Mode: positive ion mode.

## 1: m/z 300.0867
300.0867 [55] [C16H14NO5+ precursor]
283.0799 [10]
282.0761 [100] [C16H12NO4+]
259.0603 [7] [C14H11O5+]
150.0550 [22] [C8H8NO2+]
145.1013 [2]
132.0444 [10] [C8H6NO+]
Result: The ion is C16H14NO5+. Estimated probability 0.99. RT 4.9 min.

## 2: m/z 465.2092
465.2093 [30] [C22H34NaO9+ precursor]
448.2011 [14]
447.3024 [16]
447.1983 [100] [C22H32NaO8+]
429.2997 [16]
416.1760 [14]
415.1725 [99]
411.2890 [14]
287.2020 [12]
287.1643 [14] [C18H23O3+]
269.1900 [24] [C19H25O+]
251.1795 [14] [C19H23+]
113.0617 [16]
85.0665 [18]
Result: The ion is C22H34NaO9+. Another ion of the same compound would help confirm this. Estimated probability 0.91. RT 5.0 min.

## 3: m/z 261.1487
261.1487 [75] [C16H21O3+ precursor]
243.1381 [50] [C16H19O2+]
233.1536 [38] [C15H21O2+]
215.1432 [100] [C15H19O+]
201.1275 [37] [C14H17O+]
187.1482 [46] [C14H19+]
173.1326 [99] [C13H17+]
163.1118 [36]
159.1169 [41] [C12H15+]
145.1012 [49] [C11H13+]
135.1169 [26] [C10H15+]
119.0856 [31] [C9H11+]
95.0856 [56] [C7H11+]
95.0492 [36]
Result: Level 3: related to the [M+H]+ ion of Terrecyclic Acid, C=C1C(=O)CC2C3CCC(C(=O)O)C12CC3(C)C, with +C (+12.0000 Da). (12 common, 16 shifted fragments) Formula C16H20O3, [M+H]+. The link is tentative. RT 5.0 min.

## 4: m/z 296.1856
279.1589 [100] [C16H23O4+]
277.2165 [26]
269.1859 [21]
261.1484 [28] [C16H21O3+]
233.1537 [50] [C15H21O2+]
215.1430 [19] [C15H19O+]
173.1325 [30] [C13H17+]
121.1012 [17]
109.1012 [27] [C8H13+]
107.0856 [17] [C8H11+]
99.0805 [19] [C6H11O+]
95.0856 [40] [C7H11+]
93.0699 [17] [C7H9+]
81.0700 [26] [C6H9+]
Result: The ion is C16H26NO4+. Estimated probability 1.00. RT 5.0 min.

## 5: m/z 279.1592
279.1575 [66] [C16H23O4+ precursor]
261.1483 [46] [C16H21O3+]
243.1380 [31] [C16H19O2+]
233.1537 [100] [C15H21O2+]
219.0604 [35]
215.1431 [56] [C15H19O+]
187.1482 [33] [C14H19+]
173.1325 [86] [C13H17+]
139.0754 [25] [C8H11O2+]
119.0856 [24] [C9H11+]
95.0855 [76] [C7H11+]
95.0492 [34] [C6H7O+]
81.0699 [33] [C6H9+]
67.0544 [24] [C5H7+]
Result: The ion is C16H23O4+. Estimated probability 1.00. Co-elutes with scan 4, which gives this ion as a fragment: possibly formed in the source. RT 5.0 min.

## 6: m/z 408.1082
408.1076 [44] [C22H18NO7+ precursor]
391.1003 [17]
390.0971 [100] [C22H16NO6+]
361.0941 [3]
347.0782 [2]
346.0703 [2]
279.0891 [3]
109.1013 [3]
Result: Ion formula probably C22H18NO7+. Estimated probability 0.68. RT 5.0 min.

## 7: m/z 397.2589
379.2489 [87] [C22H35O5+]
361.2377 [90] [C22H33O4+]
287.2007 [96] [C19H27O2+]
221.1536 [100] [C14H21O2+]
203.1432 [91] [C14H19O+]
185.1326 [58] [C14H17+]
175.1482 [63] [C13H19+]
161.1325 [54] [C12H17+]
159.1169 [47] [C12H15+]
145.1012 [49] [C11H13+]
119.0856 [97] [C9H11+]
109.1013 [46] [C8H13+]
107.0856 [50] [C8H11+]
95.0856 [73] [C7H11+]
Result: The ion is C22H37O6+. Estimated probability 0.95. RT 5.0 min.

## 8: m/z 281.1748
263.1642 [54] [C16H23O3+]
245.1536 [100] [C16H21O2+]
235.1693 [96] [C15H23O2+]
217.1587 [56] [C15H21O+]
175.1481 [82] [C13H19+]
175.1120 [27]
165.0910 [40] [C10H13O2+]
153.0910 [38] [C9H13O2+]
139.0754 [57] [C8H11O2+]
133.1012 [27] [C10H13+]
119.0855 [54] [C9H11+]
107.0855 [26] [C8H11+]
95.0855 [24] [C7H11+]
93.0699 [27] [C7H9+]
Result: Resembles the [M+H]+ spectrum of a known compound (C=CC1(C)CC(O)C2(CCC3C(C)(C(=O)O)CCCC3(C)C2=O)C1, m/z 335.2217); the precursor differs by -C4H6. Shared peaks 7, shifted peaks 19. So [M+H]+ of C16H24O4. Treat the relationship as a lead only. RT 5.1 min.

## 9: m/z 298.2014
281.1749 [100] [C16H25O4+]
263.1642 [92] [C16H23O3+]
245.1536 [90] [C16H21O2+]
235.1693 [95] [C15H23O2+]
217.1588 [32] [C15H21O+]
199.1481 [12] [C15H19+]
175.1482 [47] [C13H19+]
165.0910 [25] [C10H13O2+]
153.0910 [23] [C9H13O2+]
139.0754 [32] [C8H11O2+]
119.0855 [18] [C9H11+]
107.0856 [13] [C8H11+]
95.0856 [18] [C7H11+]
81.0700 [17] [C6H9+]
Result: Likely formula C16H24O4 ([M+NH4]+, ion C16H28NO4+). Estimated probability 0.99. RT 5.1 min.

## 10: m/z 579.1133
579.1135 [100] [C29H23O13+ precursor]
499.1028 [6] [C28H19O9+]
497.0871 [16] [C28H17O9+]
481.0921 [6] [C28H17O8+]
361.0553 [7] [C17H13O9+]
355.0450 [13] [C18H11O8+]
315.0502 [8] [C16H11O7+]
311.0551 [10] [C17H11O6+]
287.0554 [7] [C15H11O6+]
259.0605 [7] [C14H11O5+]
220.0706 [6]
219.0653 [57] [C12H11O4+]
191.0704 [19] [C11H11O3+]
163.0755 [5] [C10H11O2+]
Result: The ion is C29H23O13+. Estimated probability 0.93. RT 5.1 min.

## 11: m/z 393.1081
393.1095 [40] [C21H17N2O6+ precursor]
376.1024 [14]
375.0974 [100] [C21H15N2O5+]
347.1025 [12] [C20H15N2O4+]
336.0037 [7]
332.0797 [4]
331.1077 [8] [C20H15N2O3+]
173.1327 [5]
159.1169 [4]
150.0267 [5]
149.0234 [8] [C8H5O3+]
145.1012 [5]
119.0856 [4]
109.1013 [4]
Result: The ion is C21H17N2O6+. Estimated probability 0.96. RT 5.1 min.

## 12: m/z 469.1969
469.1971 [26] [C25H29N2O7+ precursor]
452.1900 [6]
451.1863 [35] [C25H27N2O6+]
434.1589 [3]
433.1756 [2]
406.1647 [6] [C24H24NO5+]
390.1694 [3]
338.1021 [6] [C19H16NO5+]
297.0950 [12]
296.0916 [100] [C17H14NO4+]
273.0976 [2]
272.0918 [27] [C15H14NO4+]
180.1019 [5] [C10H14NO2+]
156.1019 [4]
Result: Likely formula C25H28N2O7 ([M+H]+, ion C25H29N2O7+). Estimated probability 0.90. RT 5.1 min.

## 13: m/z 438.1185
438.1197 [42] [C23H20NO8+ precursor]
421.1113 [15]
420.1078 [100] [C23H18NO7+]
405.0838 [2]
394.1988 [15]
392.1130 [11] [C22H18NO6+]
377.0888 [6]
364.1178 [4] [C21H18NO5+]
361.0940 [5]
360.0863 [5] [C21H14NO5+]
334.0709 [7] [C19H12NO5+]
332.0915 [3]
306.0762 [3]
127.0390 [3]
Result: The ion is C23H20NO8+. Estimated probability 0.99. RT 5.2 min.

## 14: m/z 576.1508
558.1401 [17] [C30H24NO10+]
540.1299 [9] [C30H22NO9+]
514.1510 [5] [C29H24NO8+]
497.1432 [18]
496.1394 [100] [C29H22NO7+]
481.1161 [5]
468.1447 [8] [C28H22NO6+]
324.0868 [5] [C18H14NO5+]
312.0866 [7] [C17H14NO5+]
308.0918 [26] [C18H14NO4+]
307.0793 [5]
306.0762 [49] [C18H12NO4+]
280.0970 [6] [C17H14NO3+]
203.0704 [5] [C12H11O3+]
Result: Likely formula C30H25NO11 ([M+H]+, ion C30H26NO11+). Estimated probability 0.99. RT 5.2 min.

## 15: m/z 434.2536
416.2441 [45] [C24H34NO5+]
402.1966 [26]
401.1932 [39]
398.2326 [22] [C24H32NO4+]
378.0510 [20]
271.2058 [100] [C19H27O+]
269.1903 [21] [C19H25O+]
253.1951 [22] [C19H25+]
251.1795 [27] [C19H23+]
213.1638 [29] [C16H21+]
135.0442 [32] [C8H7O2+]
120.0656 [75] [C4H10NO3+]
102.0551 [27] [C4H8NO2+]
74.0601 [25] [C3H8NO+]
Result: Likely formula C24H35NO6 ([M+H]+, ion C24H36NO6+). Estimated probability 0.89. RT 5.3 min.

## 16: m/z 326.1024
326.1021 [100] [C18H16NO5+ precursor]
312.0821 [4]
311.0787 [39] [C17H13NO5+•]
308.0918 [4] [C18H14NO4+]
307.1683 [3]
298.1073 [2] [C17H16NO4+]
282.1118 [3] [C17H16NO3+]
280.0967 [5] [C17H14NO3+]
279.1737 [2]
267.0892 [3]
258.1123 [2]
257.1042 [2]
123.0441 [3] [C7H7O2+]
108.0444 [8] [C6H6NO+]
Result: Likely formula C18H15NO5 ([M+H]+, ion C18H16NO5+). Estimated probability 0.85. RT 5.3 min.

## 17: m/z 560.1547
560.1551 [100] [C30H26NO10+ precursor]
543.1508 [14]
542.1453 [73] [C30H24NO9+]
525.1390 [12]
524.1343 [64] [C30H22NO8+]
509.1104 [24] [C29H19NO8+•]
506.1234 [12] [C30H20NO7+]
496.1399 [20] [C29H22NO7+]
362.2664 [14]
271.0833 [15] [C15H13NO4+•]
270.0761 [32] [C15H12NO4+]
255.0653 [9] [C15H11O4+]
243.0652 [13] [C14H11O4+]
191.0703 [11] [C11H11O3+]
Result: The ion is C30H26NO10+. Likely class: Benzoxazines. Estimated probability 0.98. RT 5.3 min.

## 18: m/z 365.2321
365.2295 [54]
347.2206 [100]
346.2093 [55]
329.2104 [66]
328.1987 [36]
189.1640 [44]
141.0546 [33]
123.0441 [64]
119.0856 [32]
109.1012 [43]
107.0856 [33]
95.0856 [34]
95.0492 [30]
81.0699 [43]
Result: No annotation. RT 5.3 min.

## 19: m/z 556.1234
556.1234 [16] [C30H22NO10+ precursor]
539.1165 [20]
538.1135 [100] [C30H20NO9+]
521.1356 [8]
520.1025 [5] [C30H18NO8+]
512.1340 [14] [C29H22NO8+]
510.1185 [11] [C29H20NO8+]
495.0902 [8]
494.1237 [13] [C29H20NO7+]
492.1088 [8] [C29H18NO7+]
479.0999 [9]
476.1129 [10] [C29H18NO6+]
466.1293 [9] [C28H20NO6+]
451.1030 [6] [C24H19O9+]
Result: Likely formula C30H21NO10 ([M+H]+, ion C30H22NO10+). Estimated probability 0.95. RT 5.4 min.

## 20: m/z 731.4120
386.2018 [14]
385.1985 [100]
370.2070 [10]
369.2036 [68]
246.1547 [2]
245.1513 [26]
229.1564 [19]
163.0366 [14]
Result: Unassigned. RT 5.4 min.

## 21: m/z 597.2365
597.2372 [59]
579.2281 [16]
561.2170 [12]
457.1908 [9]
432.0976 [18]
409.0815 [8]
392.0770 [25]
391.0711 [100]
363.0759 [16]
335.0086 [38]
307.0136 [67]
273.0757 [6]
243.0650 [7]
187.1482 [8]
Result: Not annotated. RT 5.4 min.

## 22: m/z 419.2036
402.1967 [15]
401.1935 [100] [C21H30NaO6+]
400.2385 [4]
387.2155 [6]
384.1861 [5]
383.1829 [35]
365.1724 [8]
363.1131 [19]
362.1049 [14]
355.1880 [5] [C20H28NaO4+]
273.2124 [7]
272.2092 [5]
192.0268 [4]
120.0656 [7]
Result: Likely formula C21H32O7 ([M+Na]+, ion C21H32NaO7+). Estimated probability 0.94. RT 5.4 min.

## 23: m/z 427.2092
427.2087 [100] [C23H32NaO6+ precursor]
410.2761 [4]
410.1932 [5]
409.2731 [18]
385.1983 [5] [C21H30NaO5+]
368.1910 [4]
367.1878 [20] [C21H28NaO4+]
287.1618 [20] [C16H24NaO3+]
267.1746 [5] [C19H23O+]
229.1588 [4] [C16H21O+]
227.1414 [4] [C14H20NaO+]
109.1012 [4] [C8H13+]
95.0492 [4] [C6H7O+]
85.0648 [4] [C5H9O+]
Result: Likely formula C23H32O6 ([M+Na]+, ion C23H32NaO6+). Estimated probability 0.90. RT 5.5 min.

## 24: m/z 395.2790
378.0970 [97]
334.1074 [32]
332.0916 [88]
261.2215 [36] [C18H29O+]
259.0603 [75]
231.0652 [37]
121.1012 [37]
117.0547 [42] [C5H9O3+]
109.1012 [49] [C8H13+]
107.0856 [33] [C8H11+]
95.0856 [82] [C7H11+]
93.0699 [41] [C7H9+]
81.0699 [100] [C6H9+]
67.0544 [74] [C5H7+]
Result: The ion is C23H39O5+. Estimated probability 0.99. RT 5.5 min.
Possible structures for C23H38O5 [M+H]+ (probability): Gemeprost, CCCCC(C)(C)C(O)C=CC1C(O)CC(=O)C1CCCCC=CC(=O)OC 0.10; none of these 0.90

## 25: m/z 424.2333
383.2199 [41]
375.1799 [32] [C21H27O6+]
357.1695 [100] [C21H25O5+]
339.1587 [28] [C21H23O4+]
329.1745 [53] [C20H25O4+]
311.1640 [21] [C20H23O3+]
173.1325 [34] [C13H17+]
157.1013 [18] [C12H13+]
145.1012 [21] [C11H13+]
120.0445 [25]
109.1012 [18] [C8H13+]
95.0855 [44] [C7H11+]
85.0284 [29] [C4H5O2+]
81.0699 [30] [C6H9+]
Result: The ion is C22H34NO7+. Estimated probability 0.98. RT 5.7 min.

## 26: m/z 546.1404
529.1164 [13]
528.1294 [21] [C29H22NO9+]
510.1185 [38] [C29H20NO8+]
486.1183 [12] [C27H20NO8+]
484.1396 [18] [C28H22NO7+]
483.1267 [18]
482.1234 [100] [C28H20NO7+]
456.1454 [12] [C27H22NO6+]
454.1290 [19] [C27H20NO6+]
273.0759 [27] [C15H13O5+]
272.0681 [25] [C15H12O5+•]
271.0602 [14] [C15H11O5+]
243.0653 [33] [C14H11O4+]
231.0654 [12] [C13H11O4+]
Result: Likely formula C29H23NO10 ([M+H]+, ion C29H24NO10+). Estimated probability 0.99. RT 5.8 min.

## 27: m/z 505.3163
505.3171 [29] [C29H45O7+ precursor]
488.3085 [5]
487.3057 [30] [C29H43O6+]
469.2954 [29] [C29H41O5+]
455.2794 [6] [C28H39O5+]
438.2719 [17]
437.2686 [100] [C28H37O4+]
419.2577 [15] [C28H35O3+]
405.2421 [6] [C27H33O3+]
387.2307 [5] [C27H31O2+]
341.2110 [26] [C22H29O3+]
247.1692 [11] [C16H23O2+]
173.0962 [5] [C12H13O+]
121.0648 [6] [C8H9O+]
Result: Likely formula C29H44O7 ([M+H]+, ion C29H45O7+). Estimated probability 0.91. RT 5.8 min.

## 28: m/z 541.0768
541.0767 [100] [C29H17O11+ precursor]
526.0532 [5]
514.0848 [4]
513.0817 [21] [C28H17O10+]
500.0692 [8]
499.0656 [58] [C27H15O10+]
498.0581 [23] [C27H14O10+•]
485.0925 [4]
484.0422 [8]
481.0552 [2]
471.0704 [8] [C26H15O9+]
470.0630 [5]
443.0757 [3] [C25H15O8+]
442.0684 [3]
Result: Likely formula C29H16O11 ([M+H]+, ion C29H17O11+). Estimated probability 0.81. RT 5.8 min.

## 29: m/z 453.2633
453.2637 [100] [C28H37O5+ precursor]
435.2517 [56] [C28H35O4+]
299.1645 [46] [C19H23O3+]
281.1536 [63] [C19H21O2+]
279.1384 [41] [C19H19O2+]
205.0860 [58] [C12H13O3+]
163.0754 [36] [C10H11O2+]
161.0961 [60] [C11H13O+]
155.1067 [35] [C9H15O2+]
137.0598 [55] [C8H9O2+]
109.1013 [96] [C8H13+]
99.0805 [62] [C6H11O+]
95.0855 [35] [C7H11+]
81.0700 [44] [C6H9+]
Result: The ion is C28H37O5+. Estimated probability 0.98. RT 5.9 min.

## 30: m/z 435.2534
435.2525 [100] [C28H35O4+ precursor]
417.2423 [52] [C28H33O3+]
405.2058 [22] [C26H29O4+]
361.2158 [27] [C25H29O2+]
307.1691 [54] [C21H23O2+]
305.1541 [28] [C21H21O2+]
281.1535 [53] [C19H21O2+]
279.1381 [89] [C19H19O2+]
253.1225 [45] [C17H17O2+]
227.1070 [29] [C15H15O2+]
189.0910 [35] [C12H13O2+]
187.0755 [39] [C12H11O2+]
109.1013 [38] [C8H13+]
99.0805 [24] [C6H11O+]
Result: Ion formula probably C28H35O4+. Estimated probability 0.78. Possibly an in-source product of scan 29. RT 5.9 min.

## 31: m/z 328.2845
328.2848 [11] [C19H38NO3+ precursor]
311.2026 [6]
293.1917 [3]
268.2636 [2]
189.1640 [3]
147.1169 [2]
109.1012 [6] [C8H13+]
95.0856 [2] [C7H11+]
81.0700 [3] [C6H9+]
74.0601 [100] [C3H8NO+]
67.0544 [2] [C5H7+]
60.0447 [7] [C2H6NO+]
56.0498 [2] [C3H6N+]
Result: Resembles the [M+H]+ spectrum of 3-hydroxyhexadecanoyl serine (CCCCCCCCCCCCCC(O)CC(=O)NC(CO)C(=O)O, m/z 360.2744); the precursor differs by -O2. (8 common, 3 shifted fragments) That gives C19H37NO3 ([M+H]+). The link is tentative. RT 5.9 min.

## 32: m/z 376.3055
376.3051 [32] [C20H42NO5+ precursor]
358.2940 [9] [C20H40NO4+]
340.2843 [12] [C20H38NO3+]
322.2739 [27] [C20H36NO2+]
317.2086 [10]
150.0632 [7]
149.0597 [100] [C9H9O2+]
118.0499 [49] [C4H8NO3+]
109.1012 [6] [C8H13+]
105.0335 [8] [C7H5O+]
95.0855 [8] [C7H11+]
81.0699 [7] [C6H9+]
72.0445 [16] [C3H6NO+]
62.0603 [60] [C2H8NO+]
Result: The ion is C20H42NO5+. Estimated probability 0.97. RT 6.0 min.

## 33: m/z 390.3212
390.3213 [90] [C21H44NO5+ precursor]
372.3106 [23] [C21H42NO4+]
354.3000 [9] [C21H40NO3+]
344.3156 [10] [C20H42NO3+]
326.3052 [14] [C20H40NO2+]
149.0233 [51]
132.0656 [100] [C5H10NO3+]
102.0550 [14] [C4H8NO2+]
90.0550 [12] [C3H8NO2+]
88.0757 [15] [C4H10NO+]
86.0600 [53] [C4H8NO+]
71.0856 [9] [C5H11+]
58.0654 [10] [C3H8N+]
57.0702 [7] [C4H9+]
Result: Likely formula C21H43NO5 ([M+H]+, ion C21H44NO5+). Estimated probability 0.99. RT 6.0 min.

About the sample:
Source: Alternaria
Instrument: Q Exactive
Sample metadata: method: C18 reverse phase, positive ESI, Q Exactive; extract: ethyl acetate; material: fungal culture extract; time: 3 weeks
Project: Chemical and Genetic Fungal Diversity
MassIVE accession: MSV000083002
